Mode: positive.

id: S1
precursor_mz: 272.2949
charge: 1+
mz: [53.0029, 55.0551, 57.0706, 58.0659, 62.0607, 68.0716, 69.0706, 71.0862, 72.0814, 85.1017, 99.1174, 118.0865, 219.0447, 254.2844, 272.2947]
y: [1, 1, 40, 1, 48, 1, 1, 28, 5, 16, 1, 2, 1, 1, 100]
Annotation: C17H38NO+; most likely C17H37NO as [M+H]+. No structure assigned. Estimated probability 0.99. tR 289 s.
Annotated peaks: 272.2947 precursor; 85.1017 C6H13+; 72.0814 C4H10N+; 71.0862 C5H11+; 62.0607 C2H8NO+; 57.0706 C4H9+
Possible structures for C17H37NO [M+H]+ (probability): CCCCCCCCCCCCCC(C)NCCO (in silico): 0.12; 2-pentadecoxyethanamine, CCCCCCCCCCCCCCCOCCN: 0.10; something else: 0.78

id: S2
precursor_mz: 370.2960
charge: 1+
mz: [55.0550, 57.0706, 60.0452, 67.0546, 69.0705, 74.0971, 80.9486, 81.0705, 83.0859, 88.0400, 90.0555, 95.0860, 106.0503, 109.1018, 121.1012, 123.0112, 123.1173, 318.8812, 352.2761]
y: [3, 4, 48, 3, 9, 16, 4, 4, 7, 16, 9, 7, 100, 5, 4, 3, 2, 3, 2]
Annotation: Composition C21H40NO4+; not identified further. Class: Carboxylic acids and derivatives. Estimated probability 1.00. tR 289 s.
Annotated peaks: 121.1012 C9H13+; 109.1018 C8H13+; 106.0503 C3H8NO3+; 95.0860 C7H11+; 90.0555 C3H8NO2+; 88.0400 C3H6NO2+; 83.0859 C6H11+; 81.0705 C6H9+; 74.0971 C4H12N+; 69.0705 C5H9+; 60.0452 C2H6NO+

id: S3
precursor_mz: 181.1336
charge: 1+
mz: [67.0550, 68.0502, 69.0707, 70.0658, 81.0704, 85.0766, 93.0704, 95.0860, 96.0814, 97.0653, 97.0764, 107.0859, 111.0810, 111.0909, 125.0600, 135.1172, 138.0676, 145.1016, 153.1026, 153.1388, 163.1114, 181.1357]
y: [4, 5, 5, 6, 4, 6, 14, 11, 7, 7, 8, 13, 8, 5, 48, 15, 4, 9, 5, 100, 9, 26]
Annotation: Composition C10H17N2O+; not identified further. Estimated probability 0.99. tR 289 s.
Annotated peaks: 181.1357 precursor; 153.1388 C9H17N2+; 153.1026 C8H13N2O+; 111.0909 C6H11N2+; 111.0810 C7H11O+; 107.0859 C8H11+; 97.0764 C5H9N2+; 97.0653 C6H9O+; 96.0814 C6H10N+; 95.0860 C7H11+; 93.0704 C7H9+; 85.0766 C4H9N2+; 70.0658 C4H8N+; 69.0707 C5H9+; 68.0502 C4H6N+; 67.0550 C5H7+

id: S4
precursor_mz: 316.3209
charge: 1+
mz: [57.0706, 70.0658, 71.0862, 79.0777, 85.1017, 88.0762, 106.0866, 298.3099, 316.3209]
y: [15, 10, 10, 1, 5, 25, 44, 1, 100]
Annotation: Composition C19H42NO2+; not identified further. Estimated probability 1.00. tR 290 s.
Annotated peaks: 316.3209 precursor; 85.1017 C6H13+; 71.0862 C5H11+; 57.0706 C4H9+

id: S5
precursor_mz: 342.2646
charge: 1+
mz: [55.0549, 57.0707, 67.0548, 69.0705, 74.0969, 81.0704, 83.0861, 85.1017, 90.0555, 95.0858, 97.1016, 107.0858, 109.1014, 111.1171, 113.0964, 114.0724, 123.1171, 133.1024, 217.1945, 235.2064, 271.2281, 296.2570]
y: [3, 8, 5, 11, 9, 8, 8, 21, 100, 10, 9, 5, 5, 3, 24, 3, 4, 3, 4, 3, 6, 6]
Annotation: Composition C19H36NO4+; not identified further. Class: Carboxylic acids and derivatives. Estimated probability 1.00. tR 291 s.
Annotated peaks: 271.2281 C16H31O3+; 123.1171 C9H15+; 113.0964 C7H13O+; 109.1014 C8H13+; 107.0858 C8H11+; 97.1016 C7H13+; 95.0858 C7H11+; 90.0555 C3H8NO2+; 85.1017 C6H13+; 83.0861 C6H11+; 81.0704 C6H9+; 74.0969 C4H12N+; 69.0705 C5H9+; 67.0548 C5H7+; 57.0707 C4H9+

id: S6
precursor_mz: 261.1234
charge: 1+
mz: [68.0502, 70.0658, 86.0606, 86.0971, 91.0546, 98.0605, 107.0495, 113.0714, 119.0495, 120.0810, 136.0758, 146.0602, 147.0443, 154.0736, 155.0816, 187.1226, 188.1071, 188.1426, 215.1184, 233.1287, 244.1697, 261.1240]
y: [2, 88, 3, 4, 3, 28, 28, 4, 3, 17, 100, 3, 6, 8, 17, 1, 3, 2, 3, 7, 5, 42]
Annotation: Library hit: cyclo(tyrosyl-prolyl); C14H16N2O3; [M+H]+; O=C1C(Cc2ccc(O)cc2)N=C(O)C2CCCN12. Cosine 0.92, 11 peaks. tR 292 s.
Annotated peaks: 261.1240 precursor; 233.1287 C13H17N2O2+; 188.1071 C12H14NO+; 155.0816 C7H11N2O2+; 147.0443 C9H7O2+; 136.0758 C8H10NO+ tyrosine immonium; 119.0495 C8H7O+; 113.0714 C5H9N2O+; 107.0495 C7H7O+ hydroxybenzyl; 98.0605 C5H8NO+; 70.0658 C4H8N+ pyrrolinium (proline/pyrrolidine immonium)

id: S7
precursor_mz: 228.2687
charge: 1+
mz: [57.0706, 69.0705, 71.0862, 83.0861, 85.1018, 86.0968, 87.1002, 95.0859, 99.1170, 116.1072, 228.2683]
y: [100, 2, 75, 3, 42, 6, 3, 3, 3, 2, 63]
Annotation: Composition C15H34N+; not identified further. Class: Organonitrogen compounds. Estimated probability 1.00. tR 293 s.
Annotated peaks: 228.2683 precursor; 86.0968 C5H12N+; 85.1018 C6H13+; 71.0862 C5H11+; 57.0706 C4H9+

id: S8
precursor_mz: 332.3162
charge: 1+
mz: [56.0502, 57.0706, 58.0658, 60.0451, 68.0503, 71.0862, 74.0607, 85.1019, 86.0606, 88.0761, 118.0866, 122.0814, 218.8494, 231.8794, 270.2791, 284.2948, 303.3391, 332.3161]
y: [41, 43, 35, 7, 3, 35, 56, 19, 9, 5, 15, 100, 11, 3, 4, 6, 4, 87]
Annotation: Composition C19H42NO3+; not identified further. Class: Organonitrogen compounds. Estimated probability 0.95. tR 293 s.
Annotated peaks: 332.3161 precursor; 284.2948 C18H38NO+; 122.0814 C4H12NO3+; 118.0866 C5H12NO2+; 88.0761 C4H10NO+; 86.0606 C4H8NO+; 85.1019 C6H13+; 74.0607 C3H8NO+; 71.0862 C5H11+; 60.0451 C2H6NO+; 58.0658 C3H8N+; 57.0706 C4H9+; 56.0502 C3H6N+
Possible structures for C19H42NO3 [M]+ (probability): CCCCCCCCCCCCCCC[N+](O)(CCO)CCO (in silico): 0.15; something else: 0.85

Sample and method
Sample origin: Bacillus subtilis
Sample metadata: treatment: asulam
Title: ChemProp2-Xenobiotic Metabolism
